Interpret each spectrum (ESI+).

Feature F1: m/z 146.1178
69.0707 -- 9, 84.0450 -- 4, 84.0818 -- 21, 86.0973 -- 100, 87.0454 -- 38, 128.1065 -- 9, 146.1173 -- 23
Ion formula C7H16NO2+; adduct and structure open. (p = 1.00). RT = 0.3 min

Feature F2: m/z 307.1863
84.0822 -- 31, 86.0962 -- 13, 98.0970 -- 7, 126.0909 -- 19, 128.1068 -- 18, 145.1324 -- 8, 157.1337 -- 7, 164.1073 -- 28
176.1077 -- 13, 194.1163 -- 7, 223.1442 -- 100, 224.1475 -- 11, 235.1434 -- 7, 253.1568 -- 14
Likely formula C13H26N2O6 ([M+H]+, ion C13H27N2O6+). (p = 0.97). RT = 0.3 min.
Structure candidates for C13H26N2O6 [M+H]+, most likely first: CC(=O)NCCCCCNCC(=O)C(O)C(O)C(O)CO (in silico) 18%; CC(=O)NCCCCCNCC1(O)OC(CO)C(O)C1O (in silico) 3%; something else 79%

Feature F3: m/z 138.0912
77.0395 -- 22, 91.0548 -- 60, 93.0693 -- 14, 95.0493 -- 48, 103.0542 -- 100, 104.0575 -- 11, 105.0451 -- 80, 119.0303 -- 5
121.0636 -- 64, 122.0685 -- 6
Main product ions: 121.0636 C8H9O+, 103.0542 C8H7+, 95.0493 C6H7O+, 93.0693 C7H9+, 91.0548 C7H7+, 77.0395 C6H5+. Level 2: Tyramine | C8H11NO | [M+H]+ | C(N)Cc1ccc(O)cc1 Ambiguous: m-Tyramine (NCCc1cccc(O)c1) fits too. RT = 0.4 min

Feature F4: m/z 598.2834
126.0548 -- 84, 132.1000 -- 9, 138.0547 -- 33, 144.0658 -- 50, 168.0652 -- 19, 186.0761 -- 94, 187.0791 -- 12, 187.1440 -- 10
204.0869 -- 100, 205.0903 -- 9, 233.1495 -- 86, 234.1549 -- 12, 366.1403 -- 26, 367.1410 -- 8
Peaks explained: 233.1495 C10H21N2O4+, 204.0869 C8H14NO5+, 186.0761 C8H12NO4+. Likely formula C24H43N3O14 ([M+H]+, ion C24H44N3O14+). Likely class: Organooxygen compounds. (p = 0.99). RT = 0.6 min.
Structure candidates for C24H43N3O14 [M+H]+, most likely first: CCC(C)C(NC(=O)C(N)C(C)OC1OC(CO)C(O)C(OC2OC(CO)C(O)C(O)C2O)C1NC(C)=O)C(=O)O (in silico) 8%; CC(=O)NC1C(OC(C)C(N)C(=O)NC(CC(C)C)C(=O)O)OC(CO)C(O)C1OC1OC(CO)C(O)C(O)C1O (in silico) 4%; something else 88%

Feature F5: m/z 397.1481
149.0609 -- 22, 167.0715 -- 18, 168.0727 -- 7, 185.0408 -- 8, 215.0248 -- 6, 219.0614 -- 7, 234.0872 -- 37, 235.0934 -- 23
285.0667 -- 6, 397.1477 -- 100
Peaks explained: 235.0934 C11H16NaO4+, 149.0609 C9H9O2+. Likely formula C17H26O9 ([M+Na]+, ion C17H26NaO9+). (p = 0.98). RT = 2.5 min.
Structure candidates for C17H26O9 [M+Na]+, most likely first: Dihydrosyringin, COc1cc(CCCO)cc(OC)c1OC1OC(CO)C(O)C(O)C1O 33%; something else 67%

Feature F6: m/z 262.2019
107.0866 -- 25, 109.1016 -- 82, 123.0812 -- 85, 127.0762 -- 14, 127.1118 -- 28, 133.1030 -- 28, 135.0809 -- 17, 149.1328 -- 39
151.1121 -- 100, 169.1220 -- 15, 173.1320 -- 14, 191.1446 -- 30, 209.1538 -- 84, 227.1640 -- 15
Likely formula C13H24O4 ([M+NH4]+, ion C13H28NO4+). (p = 0.95). RT = 3.4 min.
Structure candidates for C13H24O4 [M+NH4]+, most likely first: CC(=O)CCC(O)C1(C)CCC(C(C)(C)O)O1 11%; something else 89%

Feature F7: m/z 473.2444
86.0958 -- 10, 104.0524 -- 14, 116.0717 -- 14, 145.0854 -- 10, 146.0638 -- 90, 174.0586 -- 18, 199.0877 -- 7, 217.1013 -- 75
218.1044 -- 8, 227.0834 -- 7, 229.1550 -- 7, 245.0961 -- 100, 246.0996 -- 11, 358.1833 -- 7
Peaks explained: 174.0586 C7H12NO2S+, 146.0638 C6H12NOS+, 104.0524 C4H10NS+. Likely formula C21H36N4O6S ([M+H]+, ion C21H37N4O6S+). (p = 0.97). RT = 3.6 min.
Structure candidates for C21H36N4O6S [M+H]+, most likely first: CCC(C)C(NC(=O)C(C)NC(=O)C(CCSC)NC(C)=O)C(=O)N1CCCC1C(=O)O (in silico) 9%; CSCCC(NC(C)=O)C(=O)NC(C)C(=O)NC(CC(C)C)C(=O)N1CCCC1C(=O)O (in silico) 5%; something else 86%

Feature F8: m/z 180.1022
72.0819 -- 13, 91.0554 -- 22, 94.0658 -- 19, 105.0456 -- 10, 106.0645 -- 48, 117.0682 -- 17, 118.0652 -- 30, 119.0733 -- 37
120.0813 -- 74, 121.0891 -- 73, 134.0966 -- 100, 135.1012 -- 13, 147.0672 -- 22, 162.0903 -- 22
Assigned ions: 162.0903 C10H12NO+, 134.0966 C9H12N+, 120.0813 C8H10N+, 118.0652 C8H8N+, 106.0645 C7H8N+, 91.0554 C7H7+. Likely formula C10H13NO2 ([M+H]+, ion C10H14NO2+). (p = 0.90). RT = 3.7 min

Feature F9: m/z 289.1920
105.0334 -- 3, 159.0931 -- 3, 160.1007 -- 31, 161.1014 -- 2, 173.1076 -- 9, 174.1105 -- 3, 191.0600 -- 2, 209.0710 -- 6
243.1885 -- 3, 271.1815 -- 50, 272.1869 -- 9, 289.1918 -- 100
Formula C17H24N2O2 ([M+H]+), rings plus double bonds: 7. No structure assigned. RT = 3.9 min

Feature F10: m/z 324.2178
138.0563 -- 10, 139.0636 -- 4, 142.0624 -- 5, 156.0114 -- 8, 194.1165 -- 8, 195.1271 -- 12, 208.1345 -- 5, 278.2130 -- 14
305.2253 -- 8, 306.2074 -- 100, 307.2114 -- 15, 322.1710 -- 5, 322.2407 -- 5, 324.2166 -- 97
Main product ions: 306.2074 C18H28NO3+, 278.2130 C17H28NO2+, 138.0563 C7H8NO2+. Likely formula C18H29NO4 ([M+H]+, ion C18H30NO4+). (p = 0.97). RT = 4.3 min

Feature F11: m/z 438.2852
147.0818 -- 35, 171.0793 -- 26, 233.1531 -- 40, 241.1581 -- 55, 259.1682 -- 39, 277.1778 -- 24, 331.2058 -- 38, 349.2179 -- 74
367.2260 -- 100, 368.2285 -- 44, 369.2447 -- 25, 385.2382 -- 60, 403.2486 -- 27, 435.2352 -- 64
Likely formula C24H36O6 ([M+NH4]+, ion C24H40NO6+). (p = 0.92). RT = 4.3 min.
Structure candidates for C24H36O6 [M+NH4]+, most likely first: CC(CCC(=O)O)C1CCC2C3C(O)CC4CC(=O)CCC4(C)C3(O)CC(=O)C12C 6%; CC(CCC(=O)O)C1CCC2C3C(=O)CC4CC(O)CC(=O)C4(C)C3CC(O)C12C (in silico) 4%; something else 90%

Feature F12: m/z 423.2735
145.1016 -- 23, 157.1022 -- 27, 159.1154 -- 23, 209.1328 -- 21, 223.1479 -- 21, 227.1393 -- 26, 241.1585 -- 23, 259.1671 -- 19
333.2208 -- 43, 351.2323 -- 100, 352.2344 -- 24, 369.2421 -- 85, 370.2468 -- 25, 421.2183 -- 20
Likely formula C24H38O6 ([M+H]+, ion C24H39O6+). Likely class: Steroids and steroid derivatives. (p = 0.76). RT = 4.4 min

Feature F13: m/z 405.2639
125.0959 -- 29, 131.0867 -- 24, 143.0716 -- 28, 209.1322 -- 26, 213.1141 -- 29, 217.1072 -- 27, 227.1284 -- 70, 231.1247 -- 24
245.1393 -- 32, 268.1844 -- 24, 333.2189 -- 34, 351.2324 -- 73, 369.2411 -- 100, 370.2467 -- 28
Best ion formula, uncertain: C24H37O5+. (p = 0.80). RT = 4.4 min

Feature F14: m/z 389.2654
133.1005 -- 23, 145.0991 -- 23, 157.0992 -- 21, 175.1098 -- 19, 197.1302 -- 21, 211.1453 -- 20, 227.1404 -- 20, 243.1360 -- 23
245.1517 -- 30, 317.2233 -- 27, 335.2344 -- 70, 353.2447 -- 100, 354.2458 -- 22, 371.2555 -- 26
3alpha,6beta,7beta,12alpha-Tetrahydroxy-5beta-cholan-24-oic Acid, C24H40O6, [M+H-2H2O]+, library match (level 2). SMILES C12CC(O)C3(C)C(C(C)CCC(=O)O)CCC3C1C(O)C(O)C1CC(O)CCC12C. RT = 4.9 min

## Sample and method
Organism or sample type: Homo sapiens
MS platform: maXis
Study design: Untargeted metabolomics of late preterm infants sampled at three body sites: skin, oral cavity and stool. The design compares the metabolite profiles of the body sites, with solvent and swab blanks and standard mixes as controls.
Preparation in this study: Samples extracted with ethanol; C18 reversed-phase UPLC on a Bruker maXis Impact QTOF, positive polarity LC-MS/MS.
Material: feces
Clinical group: healthy late preterm infant
Method: C18 RP-UPLC maXis Impact positive mode
Tags: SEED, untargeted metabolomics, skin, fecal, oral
